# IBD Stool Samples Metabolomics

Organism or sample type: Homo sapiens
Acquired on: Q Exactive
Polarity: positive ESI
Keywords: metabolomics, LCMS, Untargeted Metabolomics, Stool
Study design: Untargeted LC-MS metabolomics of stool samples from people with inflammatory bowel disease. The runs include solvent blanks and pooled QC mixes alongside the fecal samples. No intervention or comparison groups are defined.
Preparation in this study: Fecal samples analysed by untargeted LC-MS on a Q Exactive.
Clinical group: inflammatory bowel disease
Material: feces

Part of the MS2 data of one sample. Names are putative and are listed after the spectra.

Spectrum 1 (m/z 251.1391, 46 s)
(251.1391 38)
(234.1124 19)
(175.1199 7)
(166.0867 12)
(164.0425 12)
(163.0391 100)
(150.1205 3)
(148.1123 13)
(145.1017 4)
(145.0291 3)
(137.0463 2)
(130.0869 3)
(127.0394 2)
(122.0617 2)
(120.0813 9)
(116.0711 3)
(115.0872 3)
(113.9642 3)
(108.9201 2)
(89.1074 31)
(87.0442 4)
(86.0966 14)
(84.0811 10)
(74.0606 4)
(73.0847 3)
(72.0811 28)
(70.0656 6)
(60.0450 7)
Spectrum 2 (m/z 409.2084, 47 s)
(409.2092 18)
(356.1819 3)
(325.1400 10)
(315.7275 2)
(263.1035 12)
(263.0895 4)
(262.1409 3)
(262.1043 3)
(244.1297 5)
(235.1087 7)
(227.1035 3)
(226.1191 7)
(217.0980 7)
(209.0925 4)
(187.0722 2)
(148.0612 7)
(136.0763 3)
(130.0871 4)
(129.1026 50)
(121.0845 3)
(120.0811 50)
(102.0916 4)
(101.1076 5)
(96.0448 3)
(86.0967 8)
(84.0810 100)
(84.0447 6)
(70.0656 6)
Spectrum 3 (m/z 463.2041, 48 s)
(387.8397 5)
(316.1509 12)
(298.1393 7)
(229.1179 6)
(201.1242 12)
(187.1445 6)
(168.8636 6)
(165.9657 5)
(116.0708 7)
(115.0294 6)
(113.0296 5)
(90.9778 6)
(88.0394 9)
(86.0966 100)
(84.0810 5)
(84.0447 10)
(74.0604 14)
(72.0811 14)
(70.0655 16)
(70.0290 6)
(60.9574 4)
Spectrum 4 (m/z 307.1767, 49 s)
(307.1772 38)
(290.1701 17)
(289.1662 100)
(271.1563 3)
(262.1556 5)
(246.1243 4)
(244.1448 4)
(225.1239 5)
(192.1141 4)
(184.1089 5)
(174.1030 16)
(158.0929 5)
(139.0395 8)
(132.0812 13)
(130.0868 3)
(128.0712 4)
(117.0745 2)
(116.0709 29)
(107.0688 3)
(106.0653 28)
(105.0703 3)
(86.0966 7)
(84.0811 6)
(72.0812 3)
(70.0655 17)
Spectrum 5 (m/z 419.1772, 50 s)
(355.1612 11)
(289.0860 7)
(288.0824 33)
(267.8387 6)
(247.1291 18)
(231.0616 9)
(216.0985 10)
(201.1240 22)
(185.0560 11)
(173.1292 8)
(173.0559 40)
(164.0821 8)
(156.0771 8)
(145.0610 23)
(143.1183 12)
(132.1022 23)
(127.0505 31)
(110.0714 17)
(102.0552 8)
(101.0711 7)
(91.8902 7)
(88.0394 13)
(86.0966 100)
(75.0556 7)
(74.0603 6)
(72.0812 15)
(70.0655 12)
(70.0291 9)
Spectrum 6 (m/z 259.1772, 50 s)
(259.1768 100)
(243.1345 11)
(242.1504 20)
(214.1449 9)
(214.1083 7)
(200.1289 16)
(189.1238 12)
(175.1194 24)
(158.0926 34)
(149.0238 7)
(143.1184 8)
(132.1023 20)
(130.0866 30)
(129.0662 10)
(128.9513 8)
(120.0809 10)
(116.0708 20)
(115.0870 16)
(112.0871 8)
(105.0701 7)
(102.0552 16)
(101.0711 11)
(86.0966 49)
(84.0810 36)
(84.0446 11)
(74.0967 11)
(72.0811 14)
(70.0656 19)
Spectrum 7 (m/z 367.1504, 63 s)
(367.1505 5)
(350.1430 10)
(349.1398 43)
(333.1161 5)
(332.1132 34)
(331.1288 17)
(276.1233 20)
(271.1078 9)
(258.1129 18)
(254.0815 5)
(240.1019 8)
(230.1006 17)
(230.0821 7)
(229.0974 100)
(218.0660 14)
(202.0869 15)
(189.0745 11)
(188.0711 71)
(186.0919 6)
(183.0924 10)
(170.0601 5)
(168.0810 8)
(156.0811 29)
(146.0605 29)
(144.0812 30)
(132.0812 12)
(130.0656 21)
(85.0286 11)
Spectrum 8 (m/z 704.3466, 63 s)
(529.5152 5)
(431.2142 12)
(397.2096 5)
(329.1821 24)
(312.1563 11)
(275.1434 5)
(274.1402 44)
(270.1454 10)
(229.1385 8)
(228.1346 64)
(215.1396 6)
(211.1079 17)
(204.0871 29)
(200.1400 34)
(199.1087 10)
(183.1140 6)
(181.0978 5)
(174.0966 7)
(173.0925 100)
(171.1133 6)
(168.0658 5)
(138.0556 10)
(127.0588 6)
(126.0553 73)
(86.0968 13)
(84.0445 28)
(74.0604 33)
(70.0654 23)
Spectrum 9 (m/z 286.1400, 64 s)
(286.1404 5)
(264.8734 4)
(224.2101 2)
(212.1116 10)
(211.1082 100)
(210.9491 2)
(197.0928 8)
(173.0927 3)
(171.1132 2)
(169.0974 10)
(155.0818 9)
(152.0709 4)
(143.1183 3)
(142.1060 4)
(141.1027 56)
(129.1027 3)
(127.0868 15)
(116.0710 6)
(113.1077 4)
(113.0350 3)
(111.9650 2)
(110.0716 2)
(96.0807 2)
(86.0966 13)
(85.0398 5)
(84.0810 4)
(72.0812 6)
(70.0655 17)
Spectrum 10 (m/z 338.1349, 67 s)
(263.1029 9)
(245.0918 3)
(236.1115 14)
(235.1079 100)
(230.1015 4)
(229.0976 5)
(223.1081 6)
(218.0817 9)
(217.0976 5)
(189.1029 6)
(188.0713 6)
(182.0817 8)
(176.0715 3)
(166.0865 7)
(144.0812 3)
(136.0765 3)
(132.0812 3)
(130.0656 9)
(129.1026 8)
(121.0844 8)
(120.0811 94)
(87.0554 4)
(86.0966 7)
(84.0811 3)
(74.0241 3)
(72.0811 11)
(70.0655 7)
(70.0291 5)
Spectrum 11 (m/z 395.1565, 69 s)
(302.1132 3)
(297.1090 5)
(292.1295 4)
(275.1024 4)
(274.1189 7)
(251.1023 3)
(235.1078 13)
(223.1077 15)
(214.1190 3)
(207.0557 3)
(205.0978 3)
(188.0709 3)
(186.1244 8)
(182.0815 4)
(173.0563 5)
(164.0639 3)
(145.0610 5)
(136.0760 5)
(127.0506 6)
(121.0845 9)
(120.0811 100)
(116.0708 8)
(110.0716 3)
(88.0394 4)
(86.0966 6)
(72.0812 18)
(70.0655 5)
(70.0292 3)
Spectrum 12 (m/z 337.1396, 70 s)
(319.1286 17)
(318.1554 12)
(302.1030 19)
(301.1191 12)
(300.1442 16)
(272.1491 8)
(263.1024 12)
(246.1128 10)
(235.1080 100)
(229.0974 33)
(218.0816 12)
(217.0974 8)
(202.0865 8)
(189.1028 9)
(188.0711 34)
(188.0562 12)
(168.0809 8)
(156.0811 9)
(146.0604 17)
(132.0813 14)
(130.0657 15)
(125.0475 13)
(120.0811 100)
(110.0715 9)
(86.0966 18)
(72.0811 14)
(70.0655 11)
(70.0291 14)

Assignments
1 (251.1391): Caffeoyl putrescin, NCCCCNC(=O)C=Cc1ccc(O)c(O)c1; C13H18N2O3, [M+H]+. No standard was run.
Possible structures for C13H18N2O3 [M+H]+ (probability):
- Caffeoyl putrescin, NCCCCNC(=O)C=Cc1ccc(O)c(O)c1 (0.93)
- none of these (0.07)
Assigned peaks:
- m/z 60.0450 C2H6NO+
- m/z 70.0656 C4H8N+
- m/z 72.0811 C4H10N+
- m/z 74.0606 C3H8NO+
- m/z 84.0811 C5H10N+
- m/z 86.0966 C5H12N+
- m/z 89.1074 C4H13N2+
- m/z 120.0813 C8H10N+
- m/z 145.1017 C11H13+
- m/z 148.1123 C10H14N+
- m/z 163.0391 C9H7O3+ caffeoyl acylium
- m/z 166.0867 C9H12NO2+ (C4H7NO lost)
- m/z 234.1124 C13H16NO3+ (NH3 lost)
- m/z 251.1391 C13H19N2O3+ precursor
2 (409.2084): C19H29N4O6+; most likely C19H28N4O6 as [M+H]+. No structure assigned.
Possible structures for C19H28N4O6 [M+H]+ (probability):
- Lys-Asp-Phe, NCCCCC(N)C(=O)NC(CC(=O)O)C(=O)NC(Cc1ccccc1)C(=O)O (0.49)
- none of these (0.51)
Assigned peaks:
- m/z 70.0656 C4H8N+
- m/z 84.0447 C4H6NO+
- m/z 84.0810 C5H10N+
- m/z 86.0967 C5H12N+
- m/z 101.1076 C5H13N2+
- m/z 102.0916 C5H12NO+
- m/z 120.0811 C8H10N+
- m/z 129.1026 C6H13N2O+
- m/z 148.0612 C5H10NO4+
- m/z 209.0925 C10H13N2O3+
- m/z 217.0980 C12H13N2O2+
- m/z 226.1191 C10H16N3O3+
- m/z 235.1087 C12H15N2O3+
- m/z 244.1297 C10H18N3O4+
- m/z 263.1035 C13H15N2O4+
- m/z 325.1400 C15H21N2O6+ (C4H8N2 lost)
- m/z 409.2092 C19H29N4O6+ precursor
3 (463.2041): C18H31N4O10+; most likely C18H30N4O10 as [M+H]+. No structure assigned. (p = 0.94).
Assigned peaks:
- m/z 70.0290 C3H4NO+
- m/z 70.0655 C4H8N+
- m/z 72.0811 C4H10N+
- m/z 74.0604 C3H8NO+
- m/z 84.0447 C4H6NO+
- m/z 84.0810 C5H10N+
- m/z 86.0966 C5H12N+
- m/z 88.0394 C3H6NO2+
- m/z 116.0708 C5H10NO2+
- m/z 187.1445 C9H19N2O2+
- m/z 201.1242 C9H17N2O3+
- m/z 229.1179 C10H17N2O4+
- m/z 298.1393 C13H20N3O5+
- m/z 316.1509 C13H22N3O6+
4 (307.1767): Tentative composition C15H23N4O3+. (p = 0.59).
Assigned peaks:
- m/z 70.0655 C4H8N+
- m/z 84.0811 C5H10N+
- m/z 86.0966 C5H12N+
- m/z 106.0653 C7H8N+
- m/z 116.0709 C5H10NO2+
- m/z 132.0812 C9H10N+
- m/z 139.0395 C7H7O3+
- m/z 158.0929 C6H12N3O2+
- m/z 174.1030 C10H12N3+
- m/z 184.1089 C8H14N3O2+
- m/z 225.1239 C11H17N2O3+ (C4H6N2 lost)
- m/z 244.1448 C14H18N3O+ (CH5NO2 lost)
- m/z 262.1556 C14H20N3O2+ (CH3NO lost)
- m/z 289.1662 C15H21N4O2+ (H2O lost)
- m/z 307.1772 C15H23N4O3+ precursor
5 (419.1772): C16H27N4O9+; most likely C16H26N4O9 as [M+H]+. No structure assigned. (p = 0.93).
Possible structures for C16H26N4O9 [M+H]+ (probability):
- CC(C)CC(NC(=O)C(CC(=O)O)NC(=O)C(CC(=O)O)NC(=O)CN)C(=O)O (in silico) (0.07)
- CCC(C)C(NC(=O)C(CC(=O)O)NC(=O)C(CC(=O)O)NC(=O)CN)C(=O)O (in silico) (0.05)
- none of these (0.88)
Assigned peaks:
- m/z 70.0291 C3H4NO+
- m/z 70.0655 C4H8N+
- m/z 72.0812 C4H10N+
- m/z 74.0603 C3H8NO+
- m/z 75.0556 C2H7N2O+
- m/z 86.0966 C5H12N+
- m/z 88.0394 C3H6NO2+
- m/z 101.0711 C4H9N2O+
- m/z 102.0552 C4H8NO2+
- m/z 110.0714 C5H8N3+
- m/z 127.0505 C5H7N2O2+
- m/z 132.1022 C6H14NO2+
- m/z 143.1183 C7H15N2O+
- m/z 145.0610 C5H9N2O3+
- m/z 156.0771 C6H10N3O2+
- m/z 164.0821 C8H10N3O+
- m/z 173.0559 C6H9N2O4+
- m/z 173.1292 C8H17N2O2+
- m/z 185.0560 C7H9N2O4+
- m/z 201.1240 C9H17N2O3+
- m/z 216.0985 C8H14N3O4+
- m/z 231.0616 C8H11N2O6+
- m/z 247.1291 C10H19N2O5+
- m/z 288.0824 C10H14N3O7+
- m/z 355.1612 C15H23N4O6+ (CH2O2 + H2O lost)
6 (259.1772): C11H23N4O3+; most likely C11H22N4O3 as [M+H]+. No structure assigned. Likely class: Carboxylic acids and derivatives. (p = 0.93).
Possible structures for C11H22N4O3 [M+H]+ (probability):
- Arg-C5:0, CCCCC(=O)NC(CCCNC(=N)N)C(=O)O (in silico) (0.07)
- CC(C)CC(=O)NC(CCCNC(=N)N)C(=O)O (in silico) (0.03)
- none of these (0.90)
Assigned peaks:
- m/z 70.0656 C4H8N+
- m/z 72.0811 C4H10N+
- m/z 74.0967 C4H12N+
- m/z 84.0446 C4H6NO+
- m/z 84.0810 C5H10N+
- m/z 86.0966 C5H12N+
- m/z 101.0711 C4H9N2O+
- m/z 102.0552 C4H8NO2+
- m/z 105.0701 C8H9+
- m/z 112.0871 C5H10N3+
- m/z 115.0870 C5H11N2O+
- m/z 116.0708 C5H10NO2+
- m/z 120.0809 C8H10N+
- m/z 129.0662 C5H9N2O2+
- m/z 130.0866 C6H12NO2+
- m/z 132.1023 C6H14NO2+
- m/z 143.1184 C7H15N2O+
- m/z 158.0926 C6H12N3O2+
- m/z 175.1194 C6H15N4O2+ (C5H8O lost)
- m/z 189.1238 C8H17N2O3+ (C3H6N2 lost)
- m/z 200.1289 C10H18NO3+ (CH5N3 lost)
- m/z 242.1504 C11H20N3O3+ (NH3 lost)
- m/z 259.1768 C11H23N4O3+ precursor
7 (367.1504): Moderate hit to 1-beta-D-Glucopyranosyl-L-tryptophan, NC(Cc1cn(C2OC(CO)C(O)C(O)C2O)c2ccccc12)C(=O)O; C17H22N2O7 as [M+H]+. The formula is firmer than the structure.
Assigned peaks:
- m/z 85.0286 C4H5O2+
- m/z 130.0656 C9H8N+
- m/z 132.0812 C9H10N+
- m/z 144.0812 C10H10N+
- m/z 146.0605 C9H8NO+
- m/z 156.0811 C11H10N+
- m/z 168.0810 C12H10N+
- m/z 170.0601 C11H8NO+
- m/z 183.0924 C12H11N2+
- m/z 186.0919 C12H12NO+
- m/z 188.0711 C11H10NO2+
- m/z 202.0869 C12H12NO2+
- m/z 218.0660 C8H12NO6+
- m/z 229.0974 C13H13N2O2+
- m/z 230.0821 C13H12NO3+
- m/z 240.1019 C15H14NO2+
- m/z 258.1129 C15H16NO3+
- m/z 276.1233 C15H18NO4+ (C2H5NO3 lost)
- m/z 332.1132 C17H18NO6+ (H2O + NH3 lost)
- m/z 367.1505 C17H23N2O7+ precursor
8 (704.3466): C29H50N7O13+; most likely C29H49N7O13 as [M+H]+. No structure assigned. Likely class: Carboxylic acids and derivatives.
Assigned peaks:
- m/z 70.0654 C4H8N+
- m/z 74.0604 C3H8NO+
- m/z 84.0445 C4H6NO+
- m/z 86.0968 C5H12N+
- m/z 126.0553 C6H8NO2+
- m/z 138.0556 C7H8NO2+
- m/z 168.0658 C8H10NO3+
- m/z 171.1133 C8H15N2O2+
- m/z 173.0925 C7H13N2O3+
- m/z 181.0978 C9H13N2O2+
- m/z 183.1140 C9H15N2O2+
- m/z 199.1087 C9H15N2O3+
- m/z 200.1400 C9H18N3O2+
- m/z 204.0871 C8H14NO5+
- m/z 211.1079 C10H15N2O3+
- m/z 215.1396 C10H19N2O3+
- m/z 228.1346 C10H18N3O3+
- m/z 270.1454 C12H20N3O4+
- m/z 274.1402 C11H20N3O5+
- m/z 397.2096 C18H29N4O6+
9 (286.1400): C12H20N3O5+; most likely C12H19N3O5 as [M+H]+. No structure assigned.
Possible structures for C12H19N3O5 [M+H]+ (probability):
- CC(C)CC1NC(=O)C(CC(=O)NCC(=O)O)NC1=O (in silico) (0.20)
- none of these (0.80)
Assigned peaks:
- m/z 70.0655 C4H8N+
- m/z 72.0812 C4H10N+
- m/z 84.0810 C5H10N+
- m/z 85.0398 C3H5N2O+
- m/z 86.0966 C5H12N+
- m/z 116.0710 C5H10NO2+
- m/z 127.0868 C6H11N2O+
- m/z 141.1027 C7H13N2O+
- m/z 155.0818 C7H11N2O2+
- m/z 169.0974 C8H13N2O2+
- m/z 197.0928 C9H13N2O3+ (C3H7NO2 lost)
- m/z 211.1082 C10H15N2O3+ (C2H5NO2 lost)
- m/z 286.1404 C12H20N3O5+ precursor
10 (338.1349): C15H20N3O6+; most likely C15H19N3O6 as [M+H]+. No structure assigned. (p = 0.96).
Possible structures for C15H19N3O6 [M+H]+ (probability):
- Asp-Phe-Gly, NC(CC(=O)O)C(=O)NC(Cc1ccccc1)C(=O)NCC(=O)O (0.47)
- NC(CC(=O)NC(Cc1ccccc1)C(=O)NCC(=O)O)C(=O)O (in silico) (0.03)
- none of these (0.50)
Assigned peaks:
- m/z 70.0291 C3H4NO+
- m/z 70.0655 C4H8N+
- m/z 72.0811 C4H10N+
- m/z 86.0966 C5H12N+
- m/z 120.0811 C8H10N+
- m/z 129.1026 C6H13N2O+
- m/z 130.0656 C9H8N+
- m/z 166.0865 C9H12NO2+
- m/z 182.0817 C9H12NO3+
- m/z 188.0713 C11H10NO2+
- m/z 189.1029 C11H13N2O+
- m/z 217.0976 C12H13N2O2+
- m/z 218.0817 C12H12NO3+
- m/z 223.1081 C11H15N2O3+
- m/z 229.0976 C13H13N2O2+
- m/z 235.1079 C12H15N2O3+
- m/z 263.1029 C13H15N2O4+ (C2H5NO2 lost)
11 (395.1565): C17H23N4O7+; most likely C17H22N4O7 as [M+H]+. No structure assigned. (p = 0.98).
Possible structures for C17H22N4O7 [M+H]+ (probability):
- NCC(=O)NC(CC(=O)O)C(=O)NC(Cc1ccccc1)C(=O)NCC(=O)O (in silico) (0.19)
- NC(CC(=O)O)C(=O)NCC(=O)NC(Cc1ccccc1)C(=O)NCC(=O)O (in silico) (0.03)
- none of these (0.78)
Assigned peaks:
- m/z 70.0655 C4H8N+
- m/z 72.0812 C4H10N+
- m/z 86.0966 C5H12N+
- m/z 116.0708 C5H10NO2+
- m/z 120.0811 C8H10N+
- m/z 127.0506 C5H7N2O2+
- m/z 136.0760 C8H10NO+
- m/z 145.0610 C5H9N2O3+
- m/z 173.0563 C6H9N2O4+
- m/z 182.0815 C9H12NO3+
- m/z 186.1244 C8H16N3O2+
- m/z 223.1077 C11H15N2O3+
- m/z 235.1078 C12H15N2O3+
- m/z 274.1189 C14H16N3O3+
- m/z 275.1024 C14H15N2O4+
- m/z 292.1295 C14H18N3O4+
- m/z 297.1090 C13H17N2O6+ (C4H6N2O lost)
12 (337.1396): Tentative composition C16H21N2O6+.
Assigned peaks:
- m/z 70.0291 C3H4NO+
- m/z 70.0655 C4H8N+
- m/z 72.0811 C4H10N+
- m/z 86.0966 C5H12N+
- m/z 120.0811 C8H10N+
- m/z 125.0475 C6H7NO2+•
- m/z 130.0657 C9H8N+
- m/z 132.0813 C9H10N+
- m/z 146.0604 C9H8NO+
- m/z 156.0811 C11H10N+
- m/z 168.0809 C12H10N+
- m/z 188.0562 C7H10NO5+
- m/z 188.0711 C11H10NO2+
- m/z 189.1028 C11H13N2O+
- m/z 202.0865 C12H12NO2+
- m/z 217.0974 C12H13N2O2+
- m/z 218.0816 C12H12NO3+
- m/z 229.0974 C13H13N2O2+
- m/z 235.1080 C12H15N2O3+
- m/z 246.1128 C14H16NO3+ (C2H5NO3 lost)
- m/z 263.1024 C13H15N2O4+ (C3H6O2 lost)
- m/z 301.1191 C16H17N2O4+ (2 H2O lost)
- m/z 302.1030 C16H16NO5+ (H2O + NH3 lost)
- m/z 319.1286 C16H19N2O5+ (H2O lost)
